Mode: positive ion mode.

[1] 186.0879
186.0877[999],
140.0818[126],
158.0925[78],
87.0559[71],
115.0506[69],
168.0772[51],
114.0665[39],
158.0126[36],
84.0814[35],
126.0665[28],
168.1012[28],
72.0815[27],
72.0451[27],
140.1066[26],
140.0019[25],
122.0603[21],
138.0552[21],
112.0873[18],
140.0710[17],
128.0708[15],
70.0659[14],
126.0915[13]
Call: Ion formula C7H12N3O3+; adduct and structure open. Retention time: 0.3 min.
Peak assignments: 186.0877 C7H12N3O3+ precursor; 168.0772 C7H10N3O2+; 158.0925 C6H12N3O2+; 140.0818 C6H10N3O+; 128.0708 C6H10NO2+; 126.0665 C5H8N3O+; 115.0506 C4H7N2O2+; 114.0665 C4H8N3O+; 112.0873 C5H10N3+; 87.0559 C3H7N2O+; 84.0814 C5H10N+; 72.0815 C4H10N+; 72.0451 C3H6NO+; 70.0659 C4H8N+

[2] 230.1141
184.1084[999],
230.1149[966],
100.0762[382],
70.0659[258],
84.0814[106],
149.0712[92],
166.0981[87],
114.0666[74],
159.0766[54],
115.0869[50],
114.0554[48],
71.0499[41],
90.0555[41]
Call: Ion formula C9H16N3O4+; adduct and structure open. Retention time: 0.3 min.
Peak assignments: 230.1149 C9H16N3O4+ precursor; 184.1084 C8H14N3O2+; 166.0981 C8H12N3O+; 159.0766 C6H11N2O3+; 149.0712 C8H9N2O+; 115.0869 C5H11N2O+; 114.0666 C4H8N3O+; 114.0554 C5H8NO2+; 100.0762 C5H10NO+; 90.0555 C3H8NO2+; 84.0814 C5H10N+; 71.0499 C4H7O+; 70.0659 C4H8N+

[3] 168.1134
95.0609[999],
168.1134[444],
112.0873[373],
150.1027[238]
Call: C8H13N3O, [M+H]+, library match (level 2). SMILES CCC(=O)NCCc1c[nH]cn1 Stereochemistry is not determined. Retention time: 0.4 min.
Peak assignments: 168.1134 C8H14N3O+ precursor; 150.1027 C8H12N3+; 112.0873 C5H10N3+ from *NCCc1c[nH]cn1; 95.0609 C5H7N2+ from *CCc1c[nH]cn1

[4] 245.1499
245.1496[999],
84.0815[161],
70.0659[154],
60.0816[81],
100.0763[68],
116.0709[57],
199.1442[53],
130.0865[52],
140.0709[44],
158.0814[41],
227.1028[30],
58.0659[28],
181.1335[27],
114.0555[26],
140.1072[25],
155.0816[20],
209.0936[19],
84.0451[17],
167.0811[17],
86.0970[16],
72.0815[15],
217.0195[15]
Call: Ion formula C11H21N2O4+; adduct and structure open. Retention time: 0.4 min.
Peak assignments: 245.1496 C11H21N2O4+ precursor; 199.1442 C10H19N2O2+; 181.1335 C10H17N2O+; 167.0811 C8H11N2O2+; 158.0814 C7H12NO3+; 155.0816 C7H11N2O2+; 140.1072 C8H14NO+; 140.0709 C7H10NO2+; 130.0865 C6H12NO2+; 116.0709 C5H10NO2+; 114.0555 C5H8NO2+; 100.0763 C5H10NO+; 86.0970 C5H12N+; 84.0815 C5H10N+; 84.0451 C4H6NO+; 72.0815 C4H10N+; 70.0659 C4H8N+; 60.0816 C3H10N+; 58.0659 C3H8N+

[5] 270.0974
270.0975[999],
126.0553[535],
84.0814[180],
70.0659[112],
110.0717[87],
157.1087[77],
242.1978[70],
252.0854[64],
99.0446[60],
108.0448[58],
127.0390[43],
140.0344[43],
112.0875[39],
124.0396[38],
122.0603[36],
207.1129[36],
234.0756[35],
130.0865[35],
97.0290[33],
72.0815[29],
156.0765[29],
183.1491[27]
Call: Ion formula C12H16NO6+; adduct and structure open. Retention time: 0.4 min.
Peak assignments: 270.0975 C12H16NO6+ precursor; 234.0756 C12H12NO4+; 140.0344 C6H6NO3+; 130.0865 C6H12NO2+; 127.0390 C6H7O3+; 126.0553 C6H8NO2+; 124.0396 C6H6NO2+; 122.0603 C7H8NO+; 108.0448 C6H6NO+; 99.0446 C5H7O2+; 97.0290 C5H5O2+; 84.0814 C5H10N+; 72.0815 C4H10N+; 70.0659 C4H8N+

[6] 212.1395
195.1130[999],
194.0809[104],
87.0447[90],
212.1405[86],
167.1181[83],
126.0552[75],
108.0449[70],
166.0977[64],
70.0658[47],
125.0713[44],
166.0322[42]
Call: Ion formula C10H18N3O2+; adduct and structure open. Retention time: 0.4 min.
Peak assignments: 212.1405 C10H18N3O2+ precursor; 195.1130 C10H15N2O2+; 167.1181 C9H15N2O+; 166.0977 C8H12N3O+; 126.0552 C6H8NO2+; 125.0713 C6H9N2O+; 108.0449 C6H6NO+; 87.0447 C4H7O2+; 70.0658 C4H8N+
Candidates, with the chance of each: O=C1C2CCCN2C(=O)C2CCCN12 as [M+NH4]+ 0.17; NCCCC1NC(=O)C2CCCN2C1=O as [M+H]+ 0.04; something else 0.79

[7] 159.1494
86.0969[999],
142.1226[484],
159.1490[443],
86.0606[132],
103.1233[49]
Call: Level 2: C3:0 Cadaverine | C8H18N2O | [M+H]+ | CCC(=O)NCCCCCN. Retention time: 0.4 min.
Peak assignments: 159.1490 C8H19N2O+ precursor; 142.1226 C8H16NO+; 103.1233 C5H15N2+ from *NCCCCCN; 86.0969 C5H12N+ from *CCCCCN; 86.0606 C4H8NO+ from *CNC(=O)CC

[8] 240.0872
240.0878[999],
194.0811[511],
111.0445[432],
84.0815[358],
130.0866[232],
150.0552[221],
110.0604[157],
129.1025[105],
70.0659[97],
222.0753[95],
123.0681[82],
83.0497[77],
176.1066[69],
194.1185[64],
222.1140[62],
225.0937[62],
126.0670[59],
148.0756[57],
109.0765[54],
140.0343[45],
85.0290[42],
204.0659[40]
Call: C11H14NO5+; most likely C11H13NO5 as [M+H]+. No structure assigned. Retention time: 0.4 min.
Peak assignments: 240.0878 C11H14NO5+ precursor; 204.0659 C11H10NO3+; 194.0811 C10H12NO3+; 150.0552 C8H8NO2+; 148.0756 C9H10NO+; 140.0343 C6H6NO3+; 123.0681 C7H9NO+•; 111.0445 C6H7O2+; 110.0604 C6H8NO+; 85.0290 C4H5O2+; 84.0815 C5H10N+; 83.0497 C5H7O+; 70.0659 C4H8N+
Candidates for C11H13NO5 [M+H]+, with the chance of each: O=C(O)C1CCC(=O)N1Cc1ccc(CO)o1 (in silico) 0.08; O=C(O)CCC(Nc1ccc(O)cc1)C(=O)O (in silico) 0.06; something else 0.86

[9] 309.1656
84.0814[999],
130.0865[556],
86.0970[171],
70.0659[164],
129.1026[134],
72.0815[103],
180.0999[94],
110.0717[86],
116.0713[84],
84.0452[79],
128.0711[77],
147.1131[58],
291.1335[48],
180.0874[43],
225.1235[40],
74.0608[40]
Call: C12H25N2O7+; most likely C12H24N2O7 as [M+H]+. No structure assigned. Likely class: Carboxylic acids and derivatives. Retention time: 0.4 min.
Peak assignments: 225.1235 C11H17N2O3+; 180.0874 C6H14NO5+; 147.1131 C6H15N2O2+; 130.0865 C6H12NO2+; 129.1026 C6H13N2O+; 128.0711 C6H10NO2+; 116.0713 C5H10NO2+; 86.0970 C5H12N+; 84.0814 C5H10N+; 84.0452 C4H6NO+; 74.0608 C3H8NO+; 72.0815 C4H10N+; 70.0659 C4H8N+
Candidates for C12H24N2O7 [M+H]+, with the chance of each: fructosyl-lysine, NC(CCCCNCC(=O)C(O)C(O)C(O)CO)C(=O)O 0.22; NCCCCC(NCC(=O)C(O)C(O)C(O)CO)C(=O)O 0.11; NCCCCC(NCC1(O)OC(CO)C(O)C1O)C(=O)O 0.04; NCCCCC(NCC1(O)OCC(O)C(O)C1O)C(=O)O 0.04; something else 0.59

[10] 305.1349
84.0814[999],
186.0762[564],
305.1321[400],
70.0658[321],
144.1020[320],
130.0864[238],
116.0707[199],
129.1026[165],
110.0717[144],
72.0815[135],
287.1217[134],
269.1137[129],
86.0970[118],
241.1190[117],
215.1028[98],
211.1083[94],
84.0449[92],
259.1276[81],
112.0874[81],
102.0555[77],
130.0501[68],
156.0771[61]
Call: C12H21N2O7+; most likely C12H20N2O7 as [M+H]+. No structure assigned. Likely class: Carboxylic acids and derivatives. Retention time: 0.4 min.
Peak assignments: 305.1321 C12H21N2O7+ precursor; 269.1137 C12H17N2O5+; 241.1190 C11H17N2O4+; 215.1028 C9H15N2O4+; 211.1083 C10H15N2O3+; 186.0762 C8H12NO4+; 144.1020 C7H14NO2+; 130.0864 C6H12NO2+; 130.0501 C5H8NO3+; 129.1026 C6H13N2O+; 116.0707 C5H10NO2+; 102.0555 C4H8NO2+; 86.0970 C5H12N+; 84.0814 C5H10N+; 84.0449 C4H6NO+; 72.0815 C4H10N+; 70.0658 C4H8N+

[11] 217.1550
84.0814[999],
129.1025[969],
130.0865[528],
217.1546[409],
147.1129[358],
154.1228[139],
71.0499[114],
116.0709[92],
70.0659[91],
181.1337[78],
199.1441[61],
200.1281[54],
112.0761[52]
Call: [M+H]+, C10H20N2O3, C(C)CC(=O)NC(CCCCN)C(=O)O, Lys-C4:0 [level 2] Could also be C4:0 N-Acyl Lysine (CCCC(=O)NCCCCC(N)C(=O)O). Retention time: 0.4 min.
Peak assignments: 217.1546 C10H21N2O3+ precursor; 200.1281 C10H18NO3+; 199.1441 C10H19N2O2+; 181.1337 C10H17N2O+; 154.1228 C9H16NO+; 147.1129 C6H15N2O2+; 130.0865 C6H12NO2+; 129.1025 C6H13N2O+; 116.0709 C5H10NO2+; 112.0761 C6H10NO+; 84.0814 C5H10N+; 71.0499 C4H7O+; 70.0659 C4H8N+

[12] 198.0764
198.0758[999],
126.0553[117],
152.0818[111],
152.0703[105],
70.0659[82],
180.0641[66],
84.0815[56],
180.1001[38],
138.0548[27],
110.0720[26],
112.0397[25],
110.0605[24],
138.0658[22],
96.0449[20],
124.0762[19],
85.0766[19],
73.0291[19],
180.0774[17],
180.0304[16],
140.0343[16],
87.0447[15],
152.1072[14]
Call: Ion formula C9H12NO4+; adduct and structure open. Retention time: 0.4 min.
Peak assignments: 198.0758 C9H12NO4+ precursor; 152.0703 C8H10NO2+; 140.0343 C6H6NO3+; 138.0548 C7H8NO2+; 126.0553 C6H8NO2+; 124.0762 C7H10NO+; 112.0397 C5H6NO2+; 110.0605 C6H8NO+; 96.0449 C5H6NO+; 87.0447 C4H7O2+; 84.0815 C5H10N+; 73.0291 C3H5O2+; 70.0659 C4H8N+

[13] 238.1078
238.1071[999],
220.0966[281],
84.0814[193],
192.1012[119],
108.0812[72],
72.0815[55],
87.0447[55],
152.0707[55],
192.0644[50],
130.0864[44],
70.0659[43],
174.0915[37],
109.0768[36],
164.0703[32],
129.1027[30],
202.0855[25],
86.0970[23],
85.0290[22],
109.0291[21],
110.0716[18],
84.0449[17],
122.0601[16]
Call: Ion formula C12H16NO4+; adduct and structure open. Retention time: 0.4 min.
Peak assignments: 238.1071 C12H16NO4+ precursor; 220.0966 C12H14NO3+; 174.0915 C11H12NO+; 164.0703 C9H10NO2+; 152.0707 C8H10NO2+; 130.0864 C6H12NO2+; 122.0601 C7H8NO+; 109.0291 C6H5O2+; 108.0812 C7H10N+; 87.0447 C4H7O2+; 86.0970 C5H12N+; 85.0290 C4H5O2+; 84.0814 C5H10N+; 84.0449 C4H6NO+; 72.0815 C4H10N+; 70.0659 C4H8N+

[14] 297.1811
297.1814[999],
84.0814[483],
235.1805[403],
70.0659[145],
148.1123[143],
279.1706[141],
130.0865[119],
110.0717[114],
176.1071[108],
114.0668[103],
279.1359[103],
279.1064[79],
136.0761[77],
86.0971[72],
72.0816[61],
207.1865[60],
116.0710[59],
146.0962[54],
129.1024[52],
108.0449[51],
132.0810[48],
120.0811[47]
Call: Ion formula C15H25N2O4+; adduct and structure open. Retention time: 0.4 min.
Peak assignments: 297.1814 C15H25N2O4+ precursor; 279.1706 C15H23N2O3+; 235.1805 C14H23N2O+; 207.1865 C13H23N2+; 176.1071 C11H14NO+; 148.1123 C10H14N+; 146.0962 C10H12N+; 136.0761 C8H10NO+; 132.0810 C9H10N+; 130.0865 C6H12NO2+; 129.1024 C6H13N2O+; 120.0811 C8H10N+; 116.0710 C5H10NO2+; 108.0449 C6H6NO+; 86.0971 C5H12N+; 84.0814 C5H10N+; 72.0816 C4H10N+; 70.0659 C4H8N+

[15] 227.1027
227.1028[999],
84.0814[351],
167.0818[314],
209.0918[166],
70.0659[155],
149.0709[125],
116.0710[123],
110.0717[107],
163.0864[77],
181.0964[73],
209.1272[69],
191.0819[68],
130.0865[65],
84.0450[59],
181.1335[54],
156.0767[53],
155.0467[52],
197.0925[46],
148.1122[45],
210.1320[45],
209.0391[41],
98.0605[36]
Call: Ion formula C10H15N2O4+; adduct and structure open. Retention time: 0.4 min.
Peak assignments: 227.1028 C10H15N2O4+ precursor; 209.0918 C10H13N2O3+; 197.0925 C9H13N2O3+; 191.0819 C10H11N2O2+; 167.0818 C8H11N2O2+; 163.0864 C9H11N2O+; 149.0709 C8H9N2O+; 130.0865 C6H12NO2+; 116.0710 C5H10NO2+; 98.0605 C5H8NO+; 84.0814 C5H10N+; 84.0450 C4H6NO+; 70.0659 C4H8N+
Candidates for C10H14N2O4 [M+H]+, with the chance of each: Carbidopa, CC(Cc1ccc(O)c(O)c1)(NN)C(=O)O 0.21; something else 0.79

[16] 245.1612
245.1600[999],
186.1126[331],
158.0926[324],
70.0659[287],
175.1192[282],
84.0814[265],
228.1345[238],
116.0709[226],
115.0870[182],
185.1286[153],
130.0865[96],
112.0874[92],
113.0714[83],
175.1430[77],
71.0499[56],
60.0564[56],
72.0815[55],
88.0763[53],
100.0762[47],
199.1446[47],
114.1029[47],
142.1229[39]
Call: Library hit: C4:0 N-Acyl Arginine; C10H20N4O3; [M+H]+; CCCC(=O)NC(CCCN=C(N)N)C(=O)O. Stereochemistry is not determined. Retention time: 0.4 min.
Peak assignments: 245.1600 C10H21N4O3+ precursor; 228.1345 C10H18N3O3+; 186.1126 C9H16NO3+ from *CCCC(NC(=O)CCC)C(=O)O; 185.1286 C9H17N2O2+; 175.1192 C6H15N4O2+ from *NC(CCCN=C(N)N)C(=O)O; 158.0926 C6H12N3O2+ from *C(CCCN=C(N)N)C(=O)O; 142.1229 C8H16NO+; 116.0709 C5H10NO2+; 115.0870 C5H11N2O+; 114.1029 C5H12N3+; 113.0714 C5H9N2O+; 112.0874 C5H10N3+; 100.0762 C5H10NO+; 88.0763 C4H10NO+ from *NC(=O)CCC; 72.0815 C4H10N+; 71.0499 C4H7O+ from *C(=O)CCC; 70.0659 C4H8N+

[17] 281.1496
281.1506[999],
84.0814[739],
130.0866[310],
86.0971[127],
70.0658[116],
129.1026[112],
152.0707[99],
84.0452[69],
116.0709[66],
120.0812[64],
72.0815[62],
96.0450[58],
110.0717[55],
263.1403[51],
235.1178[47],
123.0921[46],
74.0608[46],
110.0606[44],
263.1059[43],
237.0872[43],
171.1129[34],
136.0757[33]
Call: Ion formula C14H21N2O4+; adduct and structure open. Likely class: Carboxylic acids and derivatives. Retention time: 0.4 min.
Peak assignments: 281.1506 C14H21N2O4+ precursor; 263.1403 C14H19N2O3+; 237.0872 C11H13N2O4+; 171.1129 C8H15N2O2+; 152.0707 C8H10NO2+; 136.0757 C8H10NO+; 130.0866 C6H12NO2+; 129.1026 C6H13N2O+; 123.0921 C7H11N2+; 120.0812 C8H10N+; 116.0709 C5H10NO2+; 110.0606 C6H8NO+; 96.0450 C5H6NO+; 86.0971 C5H12N+; 84.0814 C5H10N+; 84.0452 C4H6NO+; 74.0608 C3H8NO+; 72.0815 C4H10N+; 70.0658 C4H8N+

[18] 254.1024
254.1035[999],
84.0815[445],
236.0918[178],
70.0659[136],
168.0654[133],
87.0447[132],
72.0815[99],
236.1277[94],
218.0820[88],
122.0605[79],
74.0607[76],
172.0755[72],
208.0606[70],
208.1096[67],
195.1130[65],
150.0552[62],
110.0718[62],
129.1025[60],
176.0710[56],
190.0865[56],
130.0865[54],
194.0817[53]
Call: Ion formula C12H16NO5+; adduct and structure open. Retention time: 0.4 min.
Peak assignments: 254.1035 C12H16NO5+ precursor; 236.0918 C12H14NO4+; 218.0820 C12H12NO3+; 208.0606 C10H10NO4+; 194.0817 C10H12NO3+; 190.0865 C11H12NO2+; 176.0710 C10H10NO2+; 172.0755 C11H10NO+; 168.0654 C8H10NO3+; 150.0552 C8H8NO2+; 130.0865 C6H12NO2+; 122.0605 C7H8NO+; 87.0447 C4H7O2+; 84.0815 C5H10N+; 74.0607 C3H8NO+; 72.0815 C4H10N+; 70.0659 C4H8N+
Candidates for C12H15NO5 [M+H]+, with the chance of each: O=C(O)CCCn1c(O)c2c(c1O)C1CCC2O1 0.09; O=Cc1ccc2n1CC1(CC(O)C(CO)O1)OC2 0.09; something else 0.82

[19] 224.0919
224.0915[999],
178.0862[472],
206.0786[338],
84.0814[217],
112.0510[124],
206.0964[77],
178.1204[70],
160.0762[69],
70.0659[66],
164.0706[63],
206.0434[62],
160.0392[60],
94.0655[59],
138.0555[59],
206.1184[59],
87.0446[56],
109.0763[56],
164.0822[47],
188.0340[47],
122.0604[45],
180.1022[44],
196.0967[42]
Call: Ion formula C11H14NO4+; adduct and structure open. Retention time: 0.4 min.
Peak assignments: 224.0915 C11H14NO4+ precursor; 196.0967 C10H14NO3+; 180.1022 C10H14NO2+; 178.0862 C10H12NO2+; 164.0706 C9H10NO2+; 160.0762 C10H10NO+; 160.0392 C9H6NO2+; 138.0555 C7H8NO2+; 122.0604 C7H8NO+; 94.0655 C6H8N+; 87.0446 C4H7O2+; 84.0814 C5H10N+; 70.0659 C4H8N+

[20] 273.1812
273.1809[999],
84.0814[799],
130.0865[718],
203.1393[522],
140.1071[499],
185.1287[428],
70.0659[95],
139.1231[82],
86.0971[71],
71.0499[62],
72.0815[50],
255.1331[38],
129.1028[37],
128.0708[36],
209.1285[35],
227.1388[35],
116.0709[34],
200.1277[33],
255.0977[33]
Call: Level 3: related to the [M+H]+ ion of Lys-C4:0, CCCC(=O)NC(CCCCN)C(=O)O, with +C3H4O (+56.0262 Da). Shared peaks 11, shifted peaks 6. Ion C13H25N2O4+, neutral C13H24N2O4. Treat the relationship as a lead only. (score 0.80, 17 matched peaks). Retention time: 0.5 min.
Peak assignments: 273.1809 C13H25N2O4+ precursor; 203.1393 C9H19N2O3+; 200.1277 C10H18NO3+; 185.1287 C9H17N2O2+; 140.1071 C8H14NO+; 130.0865 C6H12NO2+; 129.1028 C6H13N2O+; 116.0709 C5H10NO2+; 86.0971 C5H12N+; 84.0814 C5H10N+; 72.0815 C4H10N+; 71.0499 C4H7O+; 70.0659 C4H8N+

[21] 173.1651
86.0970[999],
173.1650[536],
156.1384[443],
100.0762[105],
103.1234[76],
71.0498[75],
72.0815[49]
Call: C9H21N2O+; most likely C9H20N2O as [M+H]+. No structure assigned. Likely class: Carboximidic acids and derivatives. Retention time: 0.5 min.
Peak assignments: 173.1650 C9H21N2O+ precursor; 156.1384 C9H18NO+; 103.1234 C5H15N2+; 100.0762 C5H10NO+; 86.0970 C5H12N+; 72.0815 C4H10N+; 71.0498 C4H7O+
Candidates for C9H20N2O [M+H]+, with the chance of each: N-(5-aminopentyl)butanamide, CCCC(=O)NCCCCCN (in silico) 0.11; N-(5-aminopentyl)-2-methylpropanamide, CC(C)C(=O)NCCCCCN 0.05; something else 0.84

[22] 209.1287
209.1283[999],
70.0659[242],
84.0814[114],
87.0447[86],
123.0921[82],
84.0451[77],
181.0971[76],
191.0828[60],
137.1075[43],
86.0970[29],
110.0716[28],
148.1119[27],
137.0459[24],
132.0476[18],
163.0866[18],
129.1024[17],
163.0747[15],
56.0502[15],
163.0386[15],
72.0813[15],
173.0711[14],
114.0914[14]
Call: Best ion formula, uncertain: C11H17N2O2+. Retention time: 0.5 min.
Peak assignments: 209.1283 C11H17N2O2+ precursor; 181.0971 C9H13N2O2+; 163.0866 C9H11N2O+; 148.1119 C10H14N+; 137.1075 C8H13N2+; 129.1024 C6H13N2O+; 123.0921 C7H11N2+; 114.0914 C6H12NO+; 87.0447 C4H7O2+; 86.0970 C5H12N+; 84.0814 C5H10N+; 84.0451 C4H6NO+; 72.0813 C4H10N+; 70.0659 C4H8N+; 56.0502 C3H6N+

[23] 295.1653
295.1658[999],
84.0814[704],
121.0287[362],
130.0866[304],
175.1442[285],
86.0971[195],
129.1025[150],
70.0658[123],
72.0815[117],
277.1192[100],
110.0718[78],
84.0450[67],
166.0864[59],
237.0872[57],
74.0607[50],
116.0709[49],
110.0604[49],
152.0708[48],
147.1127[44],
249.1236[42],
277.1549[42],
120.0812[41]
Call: Ion formula C15H23N2O4+; adduct and structure open. Retention time: 0.5 min.
Peak assignments: 295.1658 C15H23N2O4+ precursor; 277.1549 C15H21N2O3+; 249.1236 C13H17N2O3+; 237.0872 C11H13N2O4+; 175.1442 C8H19N2O2+; 166.0864 C9H12NO2+; 152.0708 C8H10NO2+; 147.1127 C6H15N2O2+; 130.0866 C6H12NO2+; 129.1025 C6H13N2O+; 121.0287 C7H5O2+; 120.0812 C8H10N+; 116.0709 C5H10NO2+; 110.0604 C6H8NO+; 86.0971 C5H12N+; 84.0814 C5H10N+; 84.0450 C4H6NO+; 74.0607 C3H8NO+; 72.0815 C4H10N+; 70.0658 C4H8N+

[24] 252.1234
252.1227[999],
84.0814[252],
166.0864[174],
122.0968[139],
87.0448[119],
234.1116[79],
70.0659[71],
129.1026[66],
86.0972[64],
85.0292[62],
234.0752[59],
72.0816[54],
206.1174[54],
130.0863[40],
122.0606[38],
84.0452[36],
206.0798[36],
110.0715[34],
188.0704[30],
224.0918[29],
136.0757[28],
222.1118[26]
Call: Ion formula C13H18NO4+; adduct and structure open. Retention time: 0.5 min.
Peak assignments: 252.1227 C13H18NO4+ precursor; 224.0918 C11H14NO4+; 206.1174 C12H16NO2+; 188.0704 C11H10NO2+; 166.0864 C9H12NO2+; 136.0757 C8H10NO+; 130.0863 C6H12NO2+; 122.0968 C8H12N+; 122.0606 C7H8NO+; 87.0448 C4H7O2+; 86.0972 C5H12N+; 85.0292 C4H5O2+; 84.0814 C5H10N+; 84.0452 C4H6NO+; 72.0816 C4H10N+; 70.0659 C4H8N+

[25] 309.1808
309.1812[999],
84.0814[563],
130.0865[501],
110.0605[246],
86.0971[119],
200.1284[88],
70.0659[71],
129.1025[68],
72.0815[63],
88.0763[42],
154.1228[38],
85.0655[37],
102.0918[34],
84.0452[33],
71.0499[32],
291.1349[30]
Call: Best ion formula, uncertain: C16H25N2O4+. Retention time: 0.5 min.
Peak assignments: 309.1812 C16H25N2O4+ precursor; 200.1284 C10H18NO3+; 154.1228 C9H16NO+; 130.0865 C6H12NO2+; 129.1025 C6H13N2O+; 110.0605 C6H8NO+; 102.0918 C5H12NO+; 88.0763 C4H10NO+; 86.0971 C5H12N+; 85.0655 C5H9O+; 84.0814 C5H10N+; 84.0452 C4H6NO+; 72.0815 C4H10N+; 71.0499 C4H7O+; 70.0659 C4H8N+

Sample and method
Species: Homo sapiens
MS platform: Q Exactive
Study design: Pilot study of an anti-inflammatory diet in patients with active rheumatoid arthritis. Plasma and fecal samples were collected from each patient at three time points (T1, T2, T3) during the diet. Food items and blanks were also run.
Clinical group: rheumatoid arthritis
Time: visit T1
Method: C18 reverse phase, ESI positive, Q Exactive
Extract: methanol-water (1:1)
Treatment: anti-inflammatory diet
Material: feces
Project: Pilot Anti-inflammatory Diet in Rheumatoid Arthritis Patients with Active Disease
